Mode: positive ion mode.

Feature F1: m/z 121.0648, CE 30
High (above 20% of base peak) | 93.0702 [C7H9+], 103.0545 [C8H7+]
Mid (5-20%) | 91.0547 [C7H7+], 104.0580
Annotation: The ion is C8H9O+. (p = 1.00). It comes off at 5.8 min.

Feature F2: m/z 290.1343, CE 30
High (above 20% of base peak) | 70.0294 [C3H4NO+], 72.0814 [C4H10N+], 118.0864 [C5H12NO2+], 127.0502 [C5H7N2O2+], 128.0709 [C6H10NO2+], 129.1023 [C6H13N2O+], 145.0607 [C5H9N2O3+], 173.0558 [C6H9N2O4+], 175.1078 [C7H15N2O3+], 226.1193 [C10H16N3O3+]
Mid (5-20%) | 84.0448 [C4H6NO+], 100.0397 [C4H6NO2+], 157.0973 [C7H13N2O2+], 159.0279 [C4H5N3O4+•]
Low (below 5%) | 84.0813 [C5H10N+], 88.0399 [C3H6NO2+], 244.1169
Annotation: C11H20N3O6+; most likely C11H19N3O6 as [M+H]+. No structure assigned. (p = 0.98). It comes off at 5.3 min.
Structure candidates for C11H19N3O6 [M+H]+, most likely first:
  0.14 Asp-Gly-Val, CC(C)C(NC(=O)CNC(=O)C(N)CC(=O)O)C(=O)O
  0.04 CC(C)C(NC(=O)CNC(=O)CC(N)C(=O)O)C(=O)O (in silico)
  0.82 other

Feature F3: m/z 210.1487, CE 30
High (above 20% of base peak) | 60.0816 [C3H10N+], 107.0858 [C8H11+], 151.0754 [C9H11O2+], 210.1488 [C12H20NO2+ (precursor)]
Mid (5-20%) | 70.0658 [C4H8N+], 79.0547 [C6H7+], 86.0969 [C5H12N+], 105.0702 [C8H9+]
Low (below 5%) | 59.0737, 85.0290 [C4H5O2+], 95.0497 [C6H7O+], 108.0892, 109.0652 [C7H9O+], 128.9515, 146.9612, 164.1073 [C10H14NO+], 192.1022
Annotation: The ion is C12H20NO2+. (p = 1.00). It comes off at 5.6 min.

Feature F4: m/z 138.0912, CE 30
High (above 20% of base peak) | 138.0913 [C8H12NO+ (precursor)]
Mid (5-20%) | 56.9656, 81.0704 [C6H9+], 95.0496 [C6H7O+], 95.0859 [C7H11+], 110.0603 [C6H8NO+], 120.0446, 121.0288, 121.0398, 121.0650 [C8H9O+]
Low (below 5%) | 55.0186 [C3H3O+], 55.0551 [C4H7+], 67.0548 [C5H7+], 73.0654 [C4H9O+], 83.0497 [C5H7O+], 91.0545 [C7H7+], 92.0502 [C6H6N+], 93.0453, 93.0702 [C7H9+], 94.0404, 94.0657 [C6H8N+], 96.0446 [C5H6NO+], 109.0649 [C7H9O+], 110.0349, 111.0443, 111.0556, 114.9709, 119.0353
Annotation: The ion is C8H12NO+. (p = 0.93). It comes off at 5.7 min.
Structure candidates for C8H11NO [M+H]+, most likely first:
  0.08 Tyramine, NCCc1ccc(O)cc1
  0.03 4-Methoxybenzylamine, COc1ccc(CN)cc1
  0.89 other

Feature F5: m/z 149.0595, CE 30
High (above 20% of base peak) | 79.0548 [C6H7+], 103.0546 [C8H7+], 107.0495 [C7H7O+], 121.0286 [C7H5O2+]
Mid (5-20%) | 65.0392 [C5H5+], 93.0342 [C6H5O+], 93.0704 [C7H9+], 121.0648 [C8H9O+], 131.0493 [C9H7O+], 149.0594 [C9H9O2+ (precursor)]
Annotation: The ion is C9H9O2+. (p = 1.00). It comes off at 5.7 min.

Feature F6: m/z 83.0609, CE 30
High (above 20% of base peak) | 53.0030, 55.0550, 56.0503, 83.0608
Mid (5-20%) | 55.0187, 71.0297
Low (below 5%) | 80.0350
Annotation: No confident match or formula. It comes off at 5.2 min.

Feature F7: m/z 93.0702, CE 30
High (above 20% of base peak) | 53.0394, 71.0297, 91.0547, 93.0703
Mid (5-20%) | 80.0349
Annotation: No confident match or formula. It comes off at 5.3 min.

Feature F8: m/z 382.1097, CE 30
High (above 20% of base peak) | 151.9834 [C3H6NO2S2+], 229.1182 [C10H17N2O4+], 241.0309 [C6H13N2O4S2+], 261.0902 [C10H17N2O4S+]
Mid (5-20%) | 86.0969 [C5H12N+], 88.0397 [C3H6NO2+], 120.0117 [C3H6NO2S+], 122.0272 [C3H8NO2S+], 132.1020 [C6H14NO2+], 159.1128 [C7H15N2O2+], 183.1132 [C9H15N2O2+], 195.0258, 215.0846 [C9H15N2O2S+], 262.0930
Low (below 5%) | 147.0226, 153.9991 [C3H8NO2S2+], 177.9992 [C5H8NO2S2+], 211.1078 [C10H15N2O3+], 295.0786 [C10H19N2O4S2+]
Annotation: C13H24N3O6S2+; most likely C13H23N3O6S2 as [M+H]+. No structure assigned. Class: Carboxylic acids and derivatives. (p = 0.97). It comes off at 5.8 min.

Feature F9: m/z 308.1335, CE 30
High (above 20% of base peak) | 86.0970 [C5H12N+], 226.1073 [C11H16NO4+], 244.1180 [C11H18NO5+], 262.1288 [C11H20NO6+], 272.1129 [C12H18NO6+], 290.1230 [C12H20NO7+]
Mid (5-20%) | 128.1074 [C7H14NO+], 175.0222, 291.1272, 308.1319 [C12H22NO8+ (precursor)]
Low (below 5%) | 97.0291 [C5H5O2+], 132.1017 [C6H14NO2+], 136.0623, 152.0562, 273.1157
Annotation: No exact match. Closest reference: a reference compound, CC(C)CC(NC(C=O)C(O)C(O)C(O)CO)C(=O)O ([M+H]+ 294.1547), shifted by +13.9793 (+O -H2). 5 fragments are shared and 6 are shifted. So [M+H]+ of C12H21NO8. Treat the relationship as a lead only. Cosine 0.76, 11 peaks. It comes off at 5.2 min.

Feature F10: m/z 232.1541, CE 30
High (above 20% of base peak) | 102.0553 [C4H8NO2+], 162.0760 [C6H12NO4+]
Mid (5-20%) | 69.0706 [C5H9+], 116.0708 [C5H10NO2+], 163.0797, 232.1521 [C11H22NO4+ (precursor)]
Low (below 5%) | 71.0861 [C5H11+]
Annotation: The ion is C11H22NO4+. Class: Carboxylic acids and derivatives. (p = 1.00). It comes off at 5.7 min.

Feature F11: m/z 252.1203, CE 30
High (above 20% of base peak) | 104.1073 [C5H14NO+], 137.0458, 139.0002 [C4H4NaO4+], 184.0584 [C6H11NNaO4+], 193.0860 [C11H13O3+]
Mid (5-20%) | 69.0705 [C5H9+], 86.0969 [C5H12N+], 114.1278 [C7H16N+], 124.0373 [C4H7NNaO2+], 132.1021 [C6H14NO2+], 135.0150, 147.0803 [C10H11O+], 148.1125 [C10H14N+], 152.0464 [C8H8O3+•]
Low (below 5%) | 60.0816 [C3H10N+], 84.0813 [C5H10N+], 136.0623, 148.9773, 205.9275, 229.9284
Annotation: The ion is C11H19NNaO4+. This ion alone may not settle the call. (p = 0.97). It comes off at 5.8 min.

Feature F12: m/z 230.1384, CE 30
High (above 20% of base peak) | 69.0705 [C5H9+], 102.0553 [C4H8NO2+], 162.0760 [C6H12NO4+]
Mid (5-20%) | 116.0708 [C5H10NO2+]
Low (below 5%) | 163.0795
Annotation: The ion is C11H20NO4+. Class: Carboxylic acids and derivatives. (p = 0.99). It comes off at 5.7 min.

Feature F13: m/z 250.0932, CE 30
High (above 20% of base peak) | 136.0618 [C5H6N5+]
Mid (5-20%) | 137.0460 [C5H5N4O+], 250.0932 [C10H12N5O3+ (precursor)]
Annotation: The ion is C10H12N5O3+. This ion alone may not settle the call. (p = 0.98). It comes off at 5.6 min.

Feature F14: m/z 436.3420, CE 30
High (above 20% of base peak) | 149.0233 [C8H5O3+]
Mid (5-20%) | 57.0707 [C4H9+], 70.0660, 71.0862 [C5H11+], 84.0451, 84.0815, 86.0970, 129.1024, 167.0331
Annotation: C26H46NO4+; most likely C26H42O4 as [M+NH4]+. No structure assigned. Class: Benzene and substituted derivatives. (p = 0.99). It comes off at 5.6 min.

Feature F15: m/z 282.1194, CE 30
High (above 20% of base peak) | 150.0775 [C6H8N5+]
Mid (5-20%) | 57.0707 [C4H9+], 136.0620 [C5H6N5+], 149.0234 [C8H5O3+], 150.0268, 151.0283, 282.1202 [C11H16N5O4+ (precursor)]
Low (below 5%) | 58.0741
Annotation: The ion is C11H16N5O4+. Class: Purine nucleosides. (p = 1.00). It comes off at 5.5 min.

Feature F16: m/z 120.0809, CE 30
High (above 20% of base peak) | 120.0809 [C8H10N+ (precursor)]
Mid (5-20%) | 93.0703 [C7H9+], 103.0546 [C8H7+]
Low (below 5%) | 74.0607, 91.0546 [C7H7+], 104.0580
Annotation: The ion is C8H10N+. (p = 1.00). It comes off at 5.7 min.

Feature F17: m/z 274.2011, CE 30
High (above 20% of base peak) | 115.0756 [C6H11O2+], 126.1278 [C8H16N+], 274.2013 [C14H28NO4+ (precursor)]
Mid (5-20%) | 60.0816 [C3H10N+], 69.0706 [C5H9+], 71.0497 [C4H7O+], 84.0814 [C5H10N+], 97.0652 [C6H9O+], 102.0918 [C5H12NO+], 122.9249, 156.0423, 179.1064 [C11H15O2+], 197.1174 [C11H17O3+]
Low (below 5%) | 84.0448 [C4H6NO+], 212.9505
Annotation: The ion is C14H28NO4+. (p = 0.94). It comes off at 5.3 min.

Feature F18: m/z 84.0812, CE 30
High (above 20% of base peak) | 56.0503 [C3H6N+], 84.0813 [C5H10N+ (precursor)]
Mid (5-20%) | 53.0030, 55.0550 [C4H7+]
Low (below 5%) | 57.0343, 67.0549 [C5H7+]
Annotation: The ion is C5H10N+. (p = 0.91). It comes off at 5.4 min.
Structure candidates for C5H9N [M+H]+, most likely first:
  0.19 Pentanenitrile, CCCCC#N
  0.04 2-methyl-3-methylideneazetidine, C=C1CNC1C
  0.77 other

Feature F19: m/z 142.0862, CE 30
High (above 20% of base peak) | 100.0761 [C5H10NO+], 120.0238, 125.0235, 142.0863 [C7H12NO2+ (precursor)]
Mid (5-20%) | 69.0705 [C5H9+], 70.0658 [C4H8N+], 72.0814 [C4H10N+], 72.9378, 96.0448 [C5H6NO+], 97.0079, 97.0287 [C5H5O2+], 97.0653 [C6H9O+], 101.0791, 102.0918, 109.0288, 113.9639, 114.0916 [C6H12NO+], 124.0394, 131.9744
Low (below 5%) | 55.0550 [C4H7+], 69.0342 [C4H5O+], 83.0862 [C6H11+], 90.9482, 96.0811 [C6H10N+], 98.0602 [C5H8NO+], 102.0551 [C4H8NO2+], 114.0550 [C5H8NO2+], 115.0869
Annotation: The ion is C7H12NO2+. (p = 0.99). It comes off at 5.4 min.

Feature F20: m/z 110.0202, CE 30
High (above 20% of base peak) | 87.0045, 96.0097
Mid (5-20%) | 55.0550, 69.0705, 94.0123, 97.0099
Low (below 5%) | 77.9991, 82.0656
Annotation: Unassigned. It comes off at 5.7 min.

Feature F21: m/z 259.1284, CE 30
High (above 20% of base peak) | 84.0813 [C5H10N+], 130.0863 [C6H12NO2+], 242.1021 [C11H16NO5+]
Mid (5-20%) | 84.0448 [C4H6NO+], 130.0498 [C5H8NO3+], 185.1537
Low (below 5%) | 259.1308 [C11H19N2O5+ (precursor)]
Annotation: C11H19N2O5+; most likely C11H18N2O5 as [M+H]+. No structure assigned. Class: Carboxylic acids and derivatives. (p = 0.94). It comes off at 5.8 min.
Structure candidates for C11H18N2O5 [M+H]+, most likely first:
  0.14 COC(=O)C1CCCN1C(=O)CCC(N)C(=O)O (in silico)
  0.86 other

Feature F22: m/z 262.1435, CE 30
High (above 20% of base peak) | 173.0961 [C12H13O+], 262.1436 [C15H20NO3+ (precursor)]
Mid (5-20%) | 58.0659 [C3H8N+], 72.0814 [C4H10N+], 84.0813 [C5H10N+], 85.0290 [C4H5O2+], 145.0647 [C10H9O+], 173.0600 [C11H9O2+], 189.0912 [C12H13O2+], 217.0859 [C13H13O3+], 218.1538 [C14H20NO+], 244.1333 [C15H18NO2+]
Low (below 5%) | 70.0658 [C4H8N+], 86.0970 [C5H12N+], 104.0531, 115.0868, 133.0974, 171.0798 [C12H11O+], 189.0543 [C11H9O3+], 199.0749 [C13H11O2+], 216.1385 [C14H18NO+]
Annotation: The ion is C15H20NO3+. (p = 0.98). It comes off at 5.7 min.

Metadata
Sample origin: Mus musculus
Instrument: Thermo Q Exactive Orbitrap
Sample: material: kidney; method: positive mode; treatment: sham surgery; strain: C57BL/6; time: day 21 after surgery; chromatography: Reversed phase; ACQUITY UPLC® HSS T3 column
Data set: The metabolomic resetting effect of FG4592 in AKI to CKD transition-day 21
